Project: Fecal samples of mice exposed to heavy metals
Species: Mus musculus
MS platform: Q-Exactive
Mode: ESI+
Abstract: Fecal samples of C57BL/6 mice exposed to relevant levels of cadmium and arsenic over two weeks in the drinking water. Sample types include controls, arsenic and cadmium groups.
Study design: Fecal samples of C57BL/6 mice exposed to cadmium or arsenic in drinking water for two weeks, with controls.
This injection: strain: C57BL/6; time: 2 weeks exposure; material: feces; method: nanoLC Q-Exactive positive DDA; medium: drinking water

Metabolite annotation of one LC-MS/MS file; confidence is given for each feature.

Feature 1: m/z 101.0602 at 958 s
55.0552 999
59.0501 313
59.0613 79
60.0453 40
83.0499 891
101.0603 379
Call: Composition C5H9O2+; not identified further.
Peak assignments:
101.0603 C5H9O2+ precursor
83.0499 C5H7O+ (loss of H2O)
59.0501 C3H7O+ (loss of C2H2O)
55.0552 C4H7+ (loss of CH2O2)

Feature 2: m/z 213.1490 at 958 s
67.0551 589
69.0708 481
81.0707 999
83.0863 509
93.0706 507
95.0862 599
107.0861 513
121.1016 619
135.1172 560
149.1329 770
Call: Composition C12H21O3+; not identified further.
Peak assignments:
149.1329 C11H17+ (loss of CH2O2 + H2O)
135.1172 C10H15+ (loss of C2H6O3)
121.1016 C9H13+ (loss of C3H8O3)
107.0861 C8H11+ (loss of C4H10O3)
95.0862 C7H11+ (loss of C5H10O3)
93.0706 C7H9+ (loss of C5H12O3)
83.0863 C6H11+ (loss of C6H10O3)
81.0707 C6H9+ (loss of C6H12O3)
69.0708 C5H9+ (loss of C7H12O3)
67.0551 C5H7+ (loss of C7H14O3)

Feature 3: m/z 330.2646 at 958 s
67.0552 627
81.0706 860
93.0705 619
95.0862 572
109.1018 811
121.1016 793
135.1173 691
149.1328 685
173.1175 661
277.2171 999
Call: C18H36NO4+; most likely C18H32O4 as [M+NH4]+. No structure assigned.
Peak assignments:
277.2171 C18H29O2+ (loss of 2 H2O + NH3)
173.1175 C9H17O3+ (loss of C9H19NO)
149.1328 C11H17+ (loss of C7H19NO4)
135.1173 C10H15+ (loss of C8H21NO4)
121.1016 C9H13+
109.1018 C8H13+
95.0862 C7H11+
93.0705 C7H9+
81.0706 C6H9+
67.0552 C5H7+

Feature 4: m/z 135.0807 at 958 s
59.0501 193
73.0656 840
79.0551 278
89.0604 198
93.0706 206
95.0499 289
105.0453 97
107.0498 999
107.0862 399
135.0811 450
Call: Composition C9H11O+; not identified further. May be an in-source fragment.
Peak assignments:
135.0811 C9H11O+ precursor
107.0862 C8H11+ (loss of CO)
107.0498 C7H7O+ (loss of C2H4)
95.0499 C6H7O+ (loss of C3H4)
93.0706 C7H9+ (loss of C2H2O)
79.0551 C6H7+ (loss of C3H4O)
59.0501 C3H7O+ (loss of C6H4)

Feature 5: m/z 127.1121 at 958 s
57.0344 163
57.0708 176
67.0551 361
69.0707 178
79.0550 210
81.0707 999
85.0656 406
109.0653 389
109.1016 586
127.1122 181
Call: Composition C8H15O+; not identified further.
Peak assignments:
127.1122 C8H15O+ precursor
109.1016 C8H13+ (loss of H2O)
85.0656 C5H9O+ (loss of C3H6)
81.0707 C6H9+ (loss of C2H6O)
79.0550 C6H7+ (loss of C2H8O)
69.0707 C5H9+ (loss of C3H6O)
67.0551 C5H7+ (loss of C3H8O)
57.0708 C4H9+ (loss of C4H6O)
57.0344 C3H5O+ (loss of C5H10)

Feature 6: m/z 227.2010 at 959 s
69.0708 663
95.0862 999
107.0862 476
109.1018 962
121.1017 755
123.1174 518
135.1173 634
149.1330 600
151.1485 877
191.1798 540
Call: Composition C14H27O2+; not identified further.
Peak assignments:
191.1798 C14H23+ (loss of 2 H2O)
151.1485 C11H19+ (loss of C3H8O2)
149.1330 C11H17+ (loss of C3H10O2)
123.1174 C9H15+ (loss of C5H12O2)
121.1017 C9H13+ (loss of C5H14O2)
109.1018 C8H13+ (loss of C6H14O2)
107.0862 C8H11+ (loss of C6H16O2)
95.0862 C7H11+ (loss of C7H16O2)
69.0708 C5H9+ (loss of C9H18O2)

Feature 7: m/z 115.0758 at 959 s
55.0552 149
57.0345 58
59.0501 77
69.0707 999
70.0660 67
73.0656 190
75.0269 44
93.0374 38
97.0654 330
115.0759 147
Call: C6H11O2+; most likely C6H10O2 as [M+H]+. No structure assigned. Likely class: Lactones.
Peak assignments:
115.0759 C6H11O2+ precursor
97.0654 C6H9O+ (loss of H2O)
73.0656 C4H9O+ (loss of C2H2O)
69.0707 C5H9+ (loss of CH2O2)
59.0501 C3H7O+ (loss of C3H4O)
57.0345 C3H5O+ (loss of C3H6O)
55.0552 C4H7+ (loss of C2H4O2)

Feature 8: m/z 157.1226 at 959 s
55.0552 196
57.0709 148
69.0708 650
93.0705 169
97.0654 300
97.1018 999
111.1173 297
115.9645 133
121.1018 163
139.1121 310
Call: Composition C9H17O2+; not identified further.
Peak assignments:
139.1121 C9H15O+ (loss of H2O)
121.1018 C9H13+ (loss of 2 H2O)
111.1173 C8H15+ (loss of CH2O2)
97.1018 C7H13+ (loss of C2H4O2)
97.0654 C6H9O+ (loss of C3H8O)
93.0705 C7H9+ (loss of C2H8O2)
69.0708 C5H9+ (loss of C4H8O2)
57.0709 C4H9+ (loss of C5H8O2)
55.0552 C4H7+ (loss of C5H10O2)

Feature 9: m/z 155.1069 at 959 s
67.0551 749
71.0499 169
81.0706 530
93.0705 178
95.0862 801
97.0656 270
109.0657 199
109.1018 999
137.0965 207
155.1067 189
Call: Composition C9H15O2+; not identified further.
Peak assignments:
155.1067 C9H15O2+ precursor
137.0965 C9H13O+ (loss of H2O)
109.1018 C8H13+ (loss of CH2O2)
109.0657 C7H9O+ (loss of C2H6O)
97.0656 C6H9O+ (loss of C3H6O)
95.0862 C7H11+ (loss of C2H4O2)
93.0705 C7H9+ (loss of C2H6O2)
81.0706 C6H9+ (loss of C3H6O2)
71.0499 C4H7O+ (loss of C5H8O)
67.0551 C5H7+ (loss of C4H8O2)

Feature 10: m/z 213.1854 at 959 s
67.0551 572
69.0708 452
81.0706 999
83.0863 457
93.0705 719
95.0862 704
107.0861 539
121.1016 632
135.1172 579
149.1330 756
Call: Composition C13H25O2+; not identified further.
Peak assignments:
149.1330 C11H17+ (loss of C2H8O2)
135.1172 C10H15+ (loss of C3H10O2)
107.0861 C8H11+ (loss of C5H14O2)
95.0862 C7H11+ (loss of C6H14O2)
93.0705 C7H9+ (loss of C6H16O2)
83.0863 C6H11+ (loss of C7H14O2)
81.0706 C6H9+ (loss of C7H16O2)
69.0708 C5H9+ (loss of C8H16O2)
67.0551 C5H7+ (loss of C8H18O2)

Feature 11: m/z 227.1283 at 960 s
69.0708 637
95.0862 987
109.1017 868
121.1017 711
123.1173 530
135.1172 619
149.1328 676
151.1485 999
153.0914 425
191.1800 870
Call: C12H19O4+; most likely C12H18O4 as [M+H]+. No structure assigned.
Peak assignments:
153.0914 C9H13O2+ (loss of C3H6O2)
149.1328 C11H17+ (loss of CH2O4)
135.1172 C10H15+ (loss of C2H4O4)
123.1173 C9H15+ (loss of C3H4O4)
121.1017 C9H13+ (loss of C3H6O4)
109.1017 C8H13+ (loss of C4H6O4)
95.0862 C7H11+ (loss of C5H8O4)
69.0708 C5H9+ (loss of C7H10O4)

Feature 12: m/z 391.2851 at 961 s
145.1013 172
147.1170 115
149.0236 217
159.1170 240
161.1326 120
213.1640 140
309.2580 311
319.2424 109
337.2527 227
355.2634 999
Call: C24H39O4+; most likely C24H38O4 as [M+H]+. No structure assigned. Likely class: Steroids and steroid derivatives.
Peak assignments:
355.2634 C24H35O2+ (loss of 2 H2O)
337.2527 C24H33O+ (loss of 3 H2O)
319.2424 C24H31+ (loss of H8O4)
309.2580 C23H33+ (loss of CH6O4)
213.1640 C16H21+ (loss of C8H18O4)
161.1326 C12H17+
159.1170 C12H15+
149.0236 C8H5O3+
147.1170 C11H15+
145.1013 C11H13+
Ranked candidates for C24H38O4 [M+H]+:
CC(CCC(=O)O)C1CCC2C3CC(=O)C4CC(O)CCC4(C)C3CCC12C, p=9%
3beta,7beta-Dihydroxychol-5-en-24-oic Acid, CC(CCC(=O)O)C1CCC2C3C(O)C=C4CC(O)CCC4(C)C3CCC12C, p=5%
not listed, p=86%

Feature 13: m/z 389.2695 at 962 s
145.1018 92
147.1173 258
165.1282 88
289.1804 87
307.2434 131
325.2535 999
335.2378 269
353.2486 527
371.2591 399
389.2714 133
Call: Composition C24H37O4+; not identified further.
Peak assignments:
389.2714 C24H37O4+ precursor
371.2591 C24H35O3+ (loss of H2O)
353.2486 C24H33O2+ (loss of 2 H2O)
335.2378 C24H31O+ (loss of 3 H2O)
325.2535 C23H33O+ (loss of CH2O2 + H2O)
307.2434 C23H31+ (loss of CH6O4)
289.1804 C18H25O3+ (loss of C6H12O)
165.1282 C11H17O+
147.1173 C11H15+
145.1018 C11H13+

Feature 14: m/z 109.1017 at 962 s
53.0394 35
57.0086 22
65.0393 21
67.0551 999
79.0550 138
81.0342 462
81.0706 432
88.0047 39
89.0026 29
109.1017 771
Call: Composition C8H13+; not identified further.
Peak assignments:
109.1017 C8H13+ precursor
81.0706 C6H9+ (loss of C2H4)
79.0550 C6H7+ (loss of C2H6)
67.0551 C5H7+ (loss of C3H6)

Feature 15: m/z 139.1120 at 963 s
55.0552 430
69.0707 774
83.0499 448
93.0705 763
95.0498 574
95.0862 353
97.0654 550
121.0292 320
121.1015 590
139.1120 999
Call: Composition C9H15O+; not identified further.
Peak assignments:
139.1120 C9H15O+ precursor
121.1015 C9H13+ (loss of H2O)
97.0654 C6H9O+ (loss of C3H6)
95.0862 C7H11+ (loss of C2H4O)
95.0498 C6H7O+ (loss of C3H8)
93.0705 C7H9+ (loss of C2H6O)
83.0499 C5H7O+ (loss of C4H8)
69.0707 C5H9+ (loss of C4H6O)
55.0552 C4H7+ (loss of C5H8O)

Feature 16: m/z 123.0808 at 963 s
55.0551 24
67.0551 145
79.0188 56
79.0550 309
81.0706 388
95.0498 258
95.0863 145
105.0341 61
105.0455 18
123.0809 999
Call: Composition C8H11O+; not identified further.
Peak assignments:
123.0809 C8H11O+ precursor
95.0863 C7H11+ (loss of CO)
95.0498 C6H7O+ (loss of C2H4)
81.0706 C6H9+ (loss of C2H2O)
79.0550 C6H7+ (loss of C2H4O)
79.0188 C5H3O+ (loss of C3H8)
67.0551 C5H7+ (loss of C3H4O)
55.0551 C4H7+ (loss of C4H4O)

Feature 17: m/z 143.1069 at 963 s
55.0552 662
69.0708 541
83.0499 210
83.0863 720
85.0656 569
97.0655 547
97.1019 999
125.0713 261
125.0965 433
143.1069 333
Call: Composition C8H15O2+; not identified further.
Peak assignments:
143.1069 C8H15O2+ precursor
125.0965 C8H13O+ (loss of H2O)
97.1019 C7H13+ (loss of CH2O2)
97.0655 C6H9O+ (loss of C2H6O)
85.0656 C5H9O+ (loss of C3H6O)
83.0863 C6H11+ (loss of C2H4O2)
83.0499 C5H7O+ (loss of C3H8O)
69.0708 C5H9+ (loss of C3H6O2)
55.0552 C4H7+ (loss of C4H8O2)

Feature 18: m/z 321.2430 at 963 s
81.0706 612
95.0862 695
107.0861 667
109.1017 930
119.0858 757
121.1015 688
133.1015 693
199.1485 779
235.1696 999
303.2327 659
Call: Composition C20H33O3+; not identified further.
Peak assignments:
303.2327 C20H31O2+ (loss of H2O)
235.1696 C15H23O2+ (loss of C5H10O)
133.1015 C10H13+ (loss of C10H20O3)
121.1015 C9H13+
119.0858 C9H11+
109.1017 C8H13+
107.0861 C8H11+
95.0862 C7H11+
81.0706 C6H9+

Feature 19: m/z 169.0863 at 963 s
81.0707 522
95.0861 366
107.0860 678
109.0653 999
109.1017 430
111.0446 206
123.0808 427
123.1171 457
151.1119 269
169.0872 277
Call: C9H13O3+; most likely C9H12O3 as [M+H]+. No structure assigned.
Peak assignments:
169.0872 C9H13O3+ precursor
123.0808 C8H11O+ (loss of CH2O2)
111.0446 C6H7O2+ (loss of C3H6O)
109.0653 C7H9O+ (loss of C2H4O2)
107.0860 C8H11+ (loss of CH2O3)
95.0861 C7H11+ (loss of C2H2O3)
81.0707 C6H9+ (loss of C3H4O3)

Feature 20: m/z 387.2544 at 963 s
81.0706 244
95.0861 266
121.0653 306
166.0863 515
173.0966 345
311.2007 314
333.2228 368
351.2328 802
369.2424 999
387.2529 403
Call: Composition C24H35O4+; not identified further. Likely class: Steroids and steroid derivatives.
Peak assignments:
387.2529 C24H35O4+ precursor
369.2424 C24H33O3+ (loss of H2O)
351.2328 C24H31O2+ (loss of 2 H2O)
333.2228 C24H29O+ (loss of 3 H2O)
311.2007 C21H27O2+ (loss of C3H8O2)
173.0966 C12H13O+
121.0653 C8H9O+
95.0861 C7H11+
81.0706 C6H9+

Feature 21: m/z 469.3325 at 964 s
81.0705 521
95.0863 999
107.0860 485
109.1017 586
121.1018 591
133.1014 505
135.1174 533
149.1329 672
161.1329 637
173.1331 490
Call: Composition C30H45O4+; not identified further. Likely class: Prenol lipids.
Peak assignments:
173.1331 C13H17+
161.1329 C12H17+
149.1329 C11H17+
135.1174 C10H15+
133.1014 C10H13+
121.1018 C9H13+
109.1017 C8H13+
107.0860 C8H11+
95.0863 C7H11+
81.0705 C6H9+

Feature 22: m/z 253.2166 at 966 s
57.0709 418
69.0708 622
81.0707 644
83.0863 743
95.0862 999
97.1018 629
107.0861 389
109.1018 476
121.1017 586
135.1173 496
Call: Composition C16H29O2+; not identified further.
Peak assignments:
135.1173 C10H15+ (loss of C6H14O2)
121.1017 C9H13+ (loss of C7H16O2)
109.1018 C8H13+ (loss of C8H16O2)
107.0861 C8H11+ (loss of C8H18O2)
97.1018 C7H13+ (loss of C9H16O2)
95.0862 C7H11+ (loss of C9H18O2)
83.0863 C6H11+ (loss of C10H18O2)
81.0707 C6H9+ (loss of C10H20O2)
69.0708 C5H9+ (loss of C11H20O2)
57.0709 C4H9+ (loss of C12H20O2)

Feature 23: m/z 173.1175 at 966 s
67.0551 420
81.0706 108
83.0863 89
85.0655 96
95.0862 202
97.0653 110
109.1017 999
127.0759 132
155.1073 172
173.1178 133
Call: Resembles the [M+H]+ spectrum of FA 9:2 (m/z 155.1067); the precursor differs by +H2O. That gives C9H17O3+. Suggests water added: a hydrated form, or a less dehydrated ion of the same compound. The link is tentative.
Peak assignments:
173.1178 C9H17O3+ precursor
155.1073 C9H15O2+ (loss of H2O)
127.0759 C7H11O2+ (loss of C2H6O)
109.1017 C8H13+ (loss of CH2O2 + H2O)
97.0653 C6H9O+ (loss of C3H8O2)
95.0862 C7H11+ (loss of C2H6O3)
85.0655 C5H9O+ (loss of C4H8O2)
83.0863 C6H11+ (loss of C3H6O3)
81.0706 C6H9+ (loss of C3H8O3)
67.0551 C5H7+ (loss of C4H10O3)

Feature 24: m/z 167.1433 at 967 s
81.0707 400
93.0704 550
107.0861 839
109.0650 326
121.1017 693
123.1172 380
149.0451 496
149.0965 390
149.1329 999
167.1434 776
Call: Composition C11H19O+; not identified further.
Peak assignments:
167.1434 C11H19O+ precursor
149.1329 C11H17+ (loss of H2O)
123.1172 C9H15+ (loss of C2H4O)
121.1017 C9H13+ (loss of C2H6O)
109.0650 C7H9O+ (loss of C4H10)
107.0861 C8H11+ (loss of C3H8O)
93.0704 C7H9+ (loss of C4H10O)
81.0707 C6H9+ (loss of C5H10O)

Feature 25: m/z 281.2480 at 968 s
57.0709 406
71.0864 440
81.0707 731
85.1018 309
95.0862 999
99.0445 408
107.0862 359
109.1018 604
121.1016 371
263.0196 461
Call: Composition C18H33O2+; not identified further.
Peak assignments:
121.1016 C9H13+ (loss of C9H20O2)
109.1018 C8H13+ (loss of C10H20O2)
107.0862 C8H11+ (loss of C10H22O2)
99.0445 C5H7O2+ (loss of C13H26)
95.0862 C7H11+ (loss of C11H22O2)
85.1018 C6H13+ (loss of C12H20O2)
81.0707 C6H9+
71.0864 C5H11+
57.0709 C4H9+

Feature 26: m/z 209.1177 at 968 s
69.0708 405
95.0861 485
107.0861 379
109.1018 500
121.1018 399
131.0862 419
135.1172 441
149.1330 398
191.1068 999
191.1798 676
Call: C12H17O3+; most likely C12H16O3 as [M+H]+. No structure assigned.
Peak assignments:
191.1068 C12H15O2+ (loss of H2O)
135.1172 C10H15+ (loss of C2H2O3)
131.0862 C10H11+ (loss of C2H6O3)
121.1018 C9H13+ (loss of C3H4O3)
109.1018 C8H13+ (loss of C4H4O3)
107.0861 C8H11+ (loss of C4H6O3)
95.0861 C7H11+ (loss of C5H6O3)
69.0708 C5H9+ (loss of C7H8O3)

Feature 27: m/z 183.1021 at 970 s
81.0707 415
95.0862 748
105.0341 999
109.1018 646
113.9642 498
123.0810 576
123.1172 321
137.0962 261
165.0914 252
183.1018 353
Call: C10H15O3+; most likely C10H14O3 as [M+H]+. No structure assigned.
Peak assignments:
183.1018 C10H15O3+ precursor
165.0914 C10H13O2+ (loss of H2O)
137.0962 C9H13O+ (loss of CH2O2)
123.0810 C8H11O+ (loss of C2H4O2)
109.1018 C8H13+ (loss of C2H2O3)
105.0341 C7H5O+ (loss of C3H10O2)
95.0862 C7H11+ (loss of C3H4O3)
81.0707 C6H9+ (loss of C4H6O3)

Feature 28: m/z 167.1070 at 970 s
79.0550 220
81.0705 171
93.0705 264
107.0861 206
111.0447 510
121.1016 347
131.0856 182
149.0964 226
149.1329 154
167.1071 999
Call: Composition C10H15O2+; not identified further.
Peak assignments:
167.1071 C10H15O2+ precursor
149.0964 C10H13O+ (loss of H2O)
131.0856 C10H11+ (loss of 2 H2O)
121.1016 C9H13+ (loss of CH2O2)
111.0447 C6H7O2+ (loss of C4H8)
107.0861 C8H11+ (loss of C2H4O2)
93.0705 C7H9+ (loss of C3H6O2)
81.0705 C6H9+ (loss of C4H6O2)
79.0550 C6H7+ (loss of C4H8O2)

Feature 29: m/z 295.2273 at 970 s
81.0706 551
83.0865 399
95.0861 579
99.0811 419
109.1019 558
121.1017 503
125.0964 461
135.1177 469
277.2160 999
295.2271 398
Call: Composition C18H31O3+; not identified further.
Peak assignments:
295.2271 C18H31O3+ precursor
277.2160 C18H29O2+ (loss of H2O)
135.1177 C10H15+ (loss of C8H16O3)
125.0964 C8H13O+ (loss of C10H18O2)
121.1017 C9H13+ (loss of C9H18O3)
109.1019 C8H13+ (loss of C10H18O3)
99.0811 C6H11O+ (loss of C12H20O2)
95.0861 C7H11+
83.0865 C6H11+
81.0706 C6H9+

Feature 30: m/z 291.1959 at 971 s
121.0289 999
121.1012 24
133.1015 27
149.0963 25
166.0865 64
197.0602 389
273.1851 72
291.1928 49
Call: Composition C18H27O3+; not identified further.
Peak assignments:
273.1851 C18H25O2+ (loss of H2O)
121.0289 C7H5O2+ (loss of C11H22O)
